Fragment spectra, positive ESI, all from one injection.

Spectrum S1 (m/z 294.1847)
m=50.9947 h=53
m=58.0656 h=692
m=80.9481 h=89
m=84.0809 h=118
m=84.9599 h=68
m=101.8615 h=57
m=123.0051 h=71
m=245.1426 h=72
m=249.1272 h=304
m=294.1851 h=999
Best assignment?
Ion formula C20H24NO+; adduct and structure open. (p = 0.99). tR 2.8 min.
Fragment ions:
  m/z 294.1851 precursor
  m/z 249.1272 C18H17O+ loss of C2H7N
  m/z 84.0809 C5H10N+
  m/z 58.0656 C3H8N+

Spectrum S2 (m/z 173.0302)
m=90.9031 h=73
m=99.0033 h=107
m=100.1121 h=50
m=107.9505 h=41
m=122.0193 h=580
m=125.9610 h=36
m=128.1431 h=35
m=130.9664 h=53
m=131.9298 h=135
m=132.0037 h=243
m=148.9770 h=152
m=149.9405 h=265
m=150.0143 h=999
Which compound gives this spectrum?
Unknown. tR 2.6 min.

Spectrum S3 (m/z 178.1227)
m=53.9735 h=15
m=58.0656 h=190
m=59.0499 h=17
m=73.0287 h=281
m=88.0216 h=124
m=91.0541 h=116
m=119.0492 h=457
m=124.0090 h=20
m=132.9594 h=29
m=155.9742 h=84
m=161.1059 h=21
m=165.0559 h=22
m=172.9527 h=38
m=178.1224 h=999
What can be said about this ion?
Ion formula C11H16NO+; adduct and structure open. (p = 1.00). tR 2.7 min.
Fragment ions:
  m/z 178.1224 precursor
  m/z 119.0492 C8H7O+ loss of C3H9N
  m/z 91.0541 C7H7+ loss of C4H9NO
  m/z 58.0656 C3H8N+
Candidates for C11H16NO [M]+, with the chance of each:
  trimethyl(phenacyl)azanium, C[N+](C)(C)CC(=O)c1ccccc1 (40%)
  (2-formylphenyl)methyl-trimethylazanium, C[N+](C)(C)Cc1ccccc1C=O (14%)
  (3-formylphenyl)methyl-trimethylazanium, C[N+](C)(C)Cc1cccc(C=O)c1 (10%)
  (4-formylphenyl)methyl-trimethylazanium, C[N+](C)(C)Cc1ccc(C=O)cc1 (3%)
  something else (33%)

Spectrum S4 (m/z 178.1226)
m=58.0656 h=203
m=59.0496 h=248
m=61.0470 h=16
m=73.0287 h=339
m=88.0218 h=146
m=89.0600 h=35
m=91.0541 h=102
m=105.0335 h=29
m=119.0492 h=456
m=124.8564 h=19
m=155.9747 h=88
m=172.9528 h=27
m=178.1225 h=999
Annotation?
Ion formula C11H16NO+; adduct and structure open. (p = 1.00). tR 2.5 min.
Fragment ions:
  m/z 178.1225 precursor
  m/z 119.0492 C8H7O+ loss of C3H9N
  m/z 105.0335 C7H5O+ loss of C4H11N
  m/z 91.0541 C7H7+ loss of C4H9NO
  m/z 59.0496 C3H7O+
  m/z 58.0656 C3H8N+
Candidates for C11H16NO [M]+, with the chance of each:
  trimethyl(phenacyl)azanium, C[N+](C)(C)CC(=O)c1ccccc1 (40%)
  (2-formylphenyl)methyl-trimethylazanium, C[N+](C)(C)Cc1ccccc1C=O (14%)
  (3-formylphenyl)methyl-trimethylazanium, C[N+](C)(C)Cc1cccc(C=O)c1 (10%)
  (4-formylphenyl)methyl-trimethylazanium, C[N+](C)(C)Cc1ccc(C=O)cc1 (3%)
  something else (33%)

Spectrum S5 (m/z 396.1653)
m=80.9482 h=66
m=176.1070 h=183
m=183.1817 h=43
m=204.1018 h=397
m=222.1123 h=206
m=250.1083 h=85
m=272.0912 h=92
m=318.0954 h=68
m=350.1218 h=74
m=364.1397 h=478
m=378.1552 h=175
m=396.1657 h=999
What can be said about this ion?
Tentative composition C19H26NO8+. (p = 0.61). tR 2.6 min.
Fragment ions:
  m/z 396.1657 precursor
  m/z 378.1552 C19H24NO7+ loss of H2O
  m/z 364.1397 C18H22NO7+ loss of CH4O
  m/z 350.1218 C17H20NO7+ loss of C2H6O
  m/z 318.0954 C16H16NO6+ loss of C3H10O2
  m/z 250.1083 C13H16NO4+
  m/z 222.1123 C12H16NO3+
  m/z 204.1018 C12H14NO2+
  m/z 176.1070 C11H14NO+

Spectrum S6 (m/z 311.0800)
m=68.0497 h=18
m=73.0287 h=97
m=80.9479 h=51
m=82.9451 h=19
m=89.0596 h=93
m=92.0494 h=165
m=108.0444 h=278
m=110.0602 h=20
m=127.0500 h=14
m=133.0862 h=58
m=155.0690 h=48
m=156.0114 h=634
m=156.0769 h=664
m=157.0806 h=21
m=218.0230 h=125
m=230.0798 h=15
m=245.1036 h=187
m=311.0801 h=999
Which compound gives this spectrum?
[M+H]+ of Sulfadimethoxine (C12H14N4O4S); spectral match. COc1cc(NS(=O)(=O)c2ccc(N)cc2)nc(OC)n1 Alternative with the same formula: Sulfadoxine (COc1ncnc(NS(=O)(=O)c2ccc(N)cc2)c1OC). tR 2.8 min.
Fragment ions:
  m/z 311.0801 precursor
  m/z 245.1036 C12H13N4O2+ loss of H2O2S
  m/z 218.0230 C6H8N3O4S+ loss of C6H7N
  m/z 156.0769 C6H10N3O2+
  m/z 156.0114 C6H6NO2S+
  m/z 127.0500 C5H7N2O2+
  m/z 110.0602 C6H8NO+
  m/z 108.0444 C6H6NO+
  m/z 92.0494 C6H6N+

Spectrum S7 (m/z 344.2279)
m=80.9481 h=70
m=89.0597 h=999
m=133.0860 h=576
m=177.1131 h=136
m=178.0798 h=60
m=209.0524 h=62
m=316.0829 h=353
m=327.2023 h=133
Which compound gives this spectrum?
heptaethylene glycol, OCCOCCOCCOCCOCCOCCOCCO; C14H30O8, [M+NH4]+. No standard was run. (p = 0.93). tR 2.5 min.
Fragment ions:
  m/z 327.2023 C14H31O8+ loss of NH3
  m/z 177.1131 C8H17O4+ from *CCOCCOCCOCCO
  m/z 133.0860 C6H13O3+ from *CCOCCOCCO
  m/z 89.0597 C4H9O2+ from *CCOCCO
Candidates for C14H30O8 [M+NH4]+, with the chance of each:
  heptaethylene glycol, OCCOCCOCCOCCOCCOCCOCCO (93%)
  something else (7%)

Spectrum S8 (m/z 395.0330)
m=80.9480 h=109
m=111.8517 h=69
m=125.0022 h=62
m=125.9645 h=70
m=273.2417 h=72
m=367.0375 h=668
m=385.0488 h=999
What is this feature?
No annotation. tR 2.7 min.

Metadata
Mass spectrometer: Q Exactive
Preparation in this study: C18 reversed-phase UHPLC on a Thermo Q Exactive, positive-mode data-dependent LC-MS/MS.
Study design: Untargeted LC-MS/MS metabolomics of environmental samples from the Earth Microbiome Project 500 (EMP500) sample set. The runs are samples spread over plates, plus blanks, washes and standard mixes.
Material: standard mix
Method: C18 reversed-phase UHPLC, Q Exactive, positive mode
Run type: standard
Dataset: EMP 500 Metabolomics
Accession: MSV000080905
